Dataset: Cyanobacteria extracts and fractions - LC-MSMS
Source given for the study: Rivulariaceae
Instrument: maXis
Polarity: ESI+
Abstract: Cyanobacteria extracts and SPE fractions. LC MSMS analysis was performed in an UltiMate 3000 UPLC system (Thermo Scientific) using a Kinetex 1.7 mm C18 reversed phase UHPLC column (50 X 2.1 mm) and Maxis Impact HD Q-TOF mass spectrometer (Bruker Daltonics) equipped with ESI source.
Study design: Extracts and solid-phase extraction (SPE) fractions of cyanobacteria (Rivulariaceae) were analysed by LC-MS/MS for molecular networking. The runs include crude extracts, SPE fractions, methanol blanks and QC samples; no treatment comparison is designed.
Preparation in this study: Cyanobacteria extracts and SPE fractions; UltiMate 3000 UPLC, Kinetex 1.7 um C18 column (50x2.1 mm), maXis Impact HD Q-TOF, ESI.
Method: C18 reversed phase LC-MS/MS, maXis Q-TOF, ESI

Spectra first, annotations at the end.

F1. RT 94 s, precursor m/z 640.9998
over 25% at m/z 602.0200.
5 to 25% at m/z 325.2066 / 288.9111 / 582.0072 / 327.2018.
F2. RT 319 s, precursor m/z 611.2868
over 25% at m/z 611.2851 [C35H39N4O6+ (precursor)] / 567.2944 [C34H39N4O4+ loss of CO2].
5 to 25% at m/z 538.2532 / 568.2971 / 539.2617 [C32H35N4O4+ loss of C3H4O2] / 465.2220 / 565.2833 [C34H37N4O4+ loss of CH2O2] / 494.2593.
up to 5% at m/z 537.2462 [C32H33N4O4+ loss of C3H6O2] / 566.2928.

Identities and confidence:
F1 (640.9998): Ion C21H13FKN8O9P2+; neutral C21H13FN8O9P2, RDBE 20; structure open.
F2 (611.2868): Likely formula C35H38N4O6 ([M+H]+, ion C35H39N4O6+). Likely class: Tetrapyrroles and derivatives.
